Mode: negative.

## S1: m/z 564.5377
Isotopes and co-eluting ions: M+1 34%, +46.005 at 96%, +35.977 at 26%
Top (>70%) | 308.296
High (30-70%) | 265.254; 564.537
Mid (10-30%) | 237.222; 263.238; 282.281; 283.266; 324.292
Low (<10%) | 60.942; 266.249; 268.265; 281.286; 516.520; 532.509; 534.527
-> Cer 36:1;O2, C36H71NO3, [M-H]- (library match). Belongs to ceramide. Observed at 11.5 min.
Peak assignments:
  564.537 precursor
  534.527 C35H68NO2- (CH2O lost)
  324.292 C20H38NO2-
  308.296 C20H38NO-
  283.266 C18H35O2-
  282.281 C18H36NO-
  265.254 C18H33O-
  263.238 C18H31O-
  237.222 C16H29O-

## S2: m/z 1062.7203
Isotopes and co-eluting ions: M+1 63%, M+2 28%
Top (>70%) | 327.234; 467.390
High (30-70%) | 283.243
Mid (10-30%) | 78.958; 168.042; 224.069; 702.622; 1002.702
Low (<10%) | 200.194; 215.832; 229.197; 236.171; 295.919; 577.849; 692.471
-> Lipid PC 54:12 (C62H100NO8P, [M+HCOO]-); chains and positions are not fixed. Observed at 11.5 min.
Peak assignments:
  1002.702 C61H97NO8P- (C2H4O2 lost)
  327.234 C22H31O2-
  283.243 C21H31-
  229.197 C17H25-
  224.069 C7H15NO5P-

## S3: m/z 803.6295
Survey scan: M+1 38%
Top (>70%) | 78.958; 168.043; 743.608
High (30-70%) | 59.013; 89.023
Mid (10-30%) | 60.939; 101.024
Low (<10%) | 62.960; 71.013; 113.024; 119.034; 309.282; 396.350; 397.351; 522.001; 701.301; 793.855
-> sphingomyelin; SM 38:1;O2; C43H87N2O6P; [M+HCOO]-. Observed at 11.5 min.
Peak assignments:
  743.608 C42H84N2O6P- (C2H4O2 lost)
  396.350 C24H46NO3-
  309.282 C20H37O2-
  168.043 C8H8O4-•

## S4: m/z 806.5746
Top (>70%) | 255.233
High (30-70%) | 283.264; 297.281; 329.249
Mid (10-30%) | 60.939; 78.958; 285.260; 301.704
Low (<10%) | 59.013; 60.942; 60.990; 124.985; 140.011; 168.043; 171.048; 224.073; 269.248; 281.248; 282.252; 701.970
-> phosphatidylethanolamine; PE 19:0_22:5; C46H82NO8P; [M-H]-. Observed at 11.6 min.
Peak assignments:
  329.249 C22H33O2-
  297.281 C19H37O2-
  285.260 C21H33-
  283.264 C18H35O2-
  269.248 C17H33O2-
  255.233 C16H31O2-
  224.073 C14H10NO2-
  168.043 C4H11NO4P-

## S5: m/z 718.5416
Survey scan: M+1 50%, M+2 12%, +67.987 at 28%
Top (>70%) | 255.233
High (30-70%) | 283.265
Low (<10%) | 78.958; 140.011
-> Lipid: PE 16:0_18:0 (C39H78NO8P, [M-H]-). Observed at 11.6 min.
Peak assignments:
  283.265 C18H35O2-
  255.233 C16H31O2-

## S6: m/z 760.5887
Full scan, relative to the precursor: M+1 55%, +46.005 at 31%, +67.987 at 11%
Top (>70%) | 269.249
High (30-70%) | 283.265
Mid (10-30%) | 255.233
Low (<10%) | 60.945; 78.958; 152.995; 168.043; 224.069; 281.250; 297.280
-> C42H83NO8P-; most likely C42H84NO8P as [M-H]-. No structure assigned. Likely class: Glycerophospholipids. Observed at 11.6 min.
Peak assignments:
  297.280 C19H37O2-
  283.265 C18H35O2-
  269.249 C17H33O2-
  255.233 C16H31O2-

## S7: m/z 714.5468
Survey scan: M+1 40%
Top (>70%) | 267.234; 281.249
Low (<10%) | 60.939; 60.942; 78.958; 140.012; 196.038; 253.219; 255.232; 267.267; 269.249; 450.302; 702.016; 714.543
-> C40H77NO7P-; most likely C40H78NO7P as [M-H]-. No structure assigned. Observed at 11.7 min.
Peak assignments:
  714.543 precursor
  450.302 C22H45NO6P-
  281.249 C18H33O2-
  269.249 C17H33O2-
  267.234 C17H31O2-
  253.219 C16H29O2-
  196.038 C5H11NO5P-
  140.012 C2H7NO4P-

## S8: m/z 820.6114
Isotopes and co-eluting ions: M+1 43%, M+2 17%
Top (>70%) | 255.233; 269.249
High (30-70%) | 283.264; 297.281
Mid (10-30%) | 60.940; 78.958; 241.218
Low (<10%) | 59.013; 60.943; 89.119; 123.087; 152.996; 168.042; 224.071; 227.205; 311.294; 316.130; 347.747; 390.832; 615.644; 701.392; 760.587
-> [M+HCOO]- of PC 35:0, C43H86NO8P (rule-based lipid annotation). Observed at 11.7 min.
Peak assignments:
  760.587 C42H83NO8P- (C2H4O2 lost)
  297.281 C19H37O2-
  283.264 C18H35O2-
  269.249 C17H33O2-
  255.233 C16H31O2-
  241.218 C15H29O2-
  152.996 C3H6O5P-

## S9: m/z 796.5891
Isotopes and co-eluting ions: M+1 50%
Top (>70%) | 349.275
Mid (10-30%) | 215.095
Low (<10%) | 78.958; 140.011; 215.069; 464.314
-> C45H83NO8P-; most likely C45H84NO8P as [M-H]-. No structure assigned. Likely class: Glycerophospholipids. Observed at 11.8 min.
Possible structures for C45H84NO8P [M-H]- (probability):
  9% CCCCCCCCCCCCCCCCC=COC(COC(=O)CCCCCCCCCCc1oc(CCCCC)c(C)c1C)COP(=O)(O)OCCN (in silico)
  4% CCCCCCCCCCCCCCCCC=COCC(COP(=O)(O)OCCN)OC(=O)CCCCCCCCCCc1oc(CCCCC)c(C)c1C (in silico)
  87% not listed
Peak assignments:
  349.275 C22H37O3-
  215.095 C13H13NO2-•

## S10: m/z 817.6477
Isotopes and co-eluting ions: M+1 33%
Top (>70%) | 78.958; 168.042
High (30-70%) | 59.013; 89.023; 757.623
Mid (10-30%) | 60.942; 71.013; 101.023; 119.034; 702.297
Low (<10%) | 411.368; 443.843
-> Level 3: SM 39:1;O2 | C44H89N2O6P | [M+HCOO]-. Observed at 11.9 min.
Peak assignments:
  757.623 C43H86N2O6P- (C2H4O2 lost)

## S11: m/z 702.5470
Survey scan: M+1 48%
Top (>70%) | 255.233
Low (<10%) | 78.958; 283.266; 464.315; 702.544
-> C39H77NO7P-; most likely C39H78NO7P as [M-H]-. No structure assigned. Likely class: Glycerophospholipids. Observed at 11.9 min.
Peak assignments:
  702.544 precursor
  464.315 C23H47NO6P-
  283.266 C18H35O2-
  255.233 C16H31O2-

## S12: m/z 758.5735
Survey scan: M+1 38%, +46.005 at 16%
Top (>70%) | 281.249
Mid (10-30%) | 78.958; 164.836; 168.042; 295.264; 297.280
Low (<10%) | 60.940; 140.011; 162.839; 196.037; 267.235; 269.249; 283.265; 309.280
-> [M-H]- of PE 18:1_19:0, C42H82NO8P (rule-based lipid annotation). Observed at 12.0 min.
Peak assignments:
  309.280 C20H37O2-
  297.280 C19H37O2-
  295.264 C19H35O2-
  283.265 C18H35O2-
  281.249 C18H33O2-
  269.249 C17H33O2-
  267.235 C17H31O2-

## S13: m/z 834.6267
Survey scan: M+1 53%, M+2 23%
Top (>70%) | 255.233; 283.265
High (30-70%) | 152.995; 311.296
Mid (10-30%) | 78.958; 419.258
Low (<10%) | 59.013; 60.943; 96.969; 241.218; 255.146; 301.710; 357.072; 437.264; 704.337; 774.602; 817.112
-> Level 3: PC 36:0 | C44H88NO8P | [M+HCOO]-. Sum composition; the individual chains are not resolved. Observed at 12.0 min.
Peak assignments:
  774.602 C43H85NO8P- (C2H4O2 lost)
  419.258 C21H40O6P-
  311.296 C20H39O2-
  283.265 C18H35O2-
  255.233 C16H31O2-
  241.218 C15H29O2-

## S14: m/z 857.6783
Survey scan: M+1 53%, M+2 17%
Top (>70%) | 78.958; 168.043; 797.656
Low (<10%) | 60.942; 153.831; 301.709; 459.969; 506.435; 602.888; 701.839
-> Level 3: SM 42:2;O2 | C47H93N2O6P | [M+HCOO]-. Observed at 12.1 min.
Peak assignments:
  797.656 C46H90N2O6P- (C2H4O2 lost)
  168.043 C8H8O4-•

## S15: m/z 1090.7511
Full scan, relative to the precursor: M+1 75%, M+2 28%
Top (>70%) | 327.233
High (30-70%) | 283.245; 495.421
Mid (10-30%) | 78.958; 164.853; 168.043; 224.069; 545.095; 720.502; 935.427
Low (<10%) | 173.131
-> Lipid PC 56:12 (C64H104NO8P, [M+HCOO]-); chains and positions are not fixed. Observed at 12.1 min.
Peak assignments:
  283.245 C21H31-
  224.069 C11H12O5-•
  168.043 C4H11NO4P-

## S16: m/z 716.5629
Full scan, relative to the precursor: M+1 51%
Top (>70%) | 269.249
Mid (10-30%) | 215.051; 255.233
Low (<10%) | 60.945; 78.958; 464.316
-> C40H79NO7P-; most likely C40H80NO7P as [M-H]-. No structure assigned. Likely class: Glycerophospholipids. Observed at 12.2 min.
Peak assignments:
  464.316 C23H47NO6P-
  269.249 C17H33O2-
  255.233 C16H31O2-

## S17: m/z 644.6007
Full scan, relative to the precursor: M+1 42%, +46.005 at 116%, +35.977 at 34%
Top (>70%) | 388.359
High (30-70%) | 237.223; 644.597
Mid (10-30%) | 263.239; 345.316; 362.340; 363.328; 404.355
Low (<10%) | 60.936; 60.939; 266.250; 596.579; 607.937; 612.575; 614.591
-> The ion is C42H78NO3-. Likely class: Sphingolipids. Observed at 12.2 min.
Peak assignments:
  644.597 precursor
  614.591 C41H76NO2- (CH2O lost)
  612.575 C41H74NO2- (CH4O lost)
  596.579 C41H74NO- (CH4O2 lost)
  404.355 C26H46NO2-
  388.359 C26H46NO-
  363.328 C24H43O2-
  345.316 C24H41O-
  266.250 C17H32NO-
  263.239 C18H31O-
  237.223 C16H29O-

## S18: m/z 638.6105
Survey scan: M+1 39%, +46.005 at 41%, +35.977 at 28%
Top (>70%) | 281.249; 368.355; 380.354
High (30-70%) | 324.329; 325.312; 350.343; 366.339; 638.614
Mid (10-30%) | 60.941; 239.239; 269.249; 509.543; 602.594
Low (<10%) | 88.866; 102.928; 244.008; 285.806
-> The ion is C40H80NO4-. Observed at 12.3 min.
Peak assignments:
  638.614 precursor
  380.354 C24H46NO2-
  368.355 C23H46NO2-
  366.339 C23H44NO2-
  350.343 C23H44NO-
  325.312 C21H41O2-
  324.329 C21H42NO-
  281.249 C18H33O2-
  269.249 C17H33O2-
  239.239 C16H31O-

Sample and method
Sample origin: Danio rerio
MS platform: Thermo Q Exactive HF-X Orbitrap
Preparation in this study: Whole zebrafish (4 weeks) homogenized in MTBE/methanol/water; upper phase dried, reconstituted in IPA. Reversed-phase C18 UPLC, Q Exactive, positive/negative switching, data-dependent MS/MS; LipidSearch.
Sample metadata: method: reversed phase C18, positive/negative switching, lipidomics; time: 4 weeks; material: muscle; genotype: wild type; chromatography: Reversed phase; ACQUITY UPLC BEH C18 (100 x 2.1mm,1.7um)
Data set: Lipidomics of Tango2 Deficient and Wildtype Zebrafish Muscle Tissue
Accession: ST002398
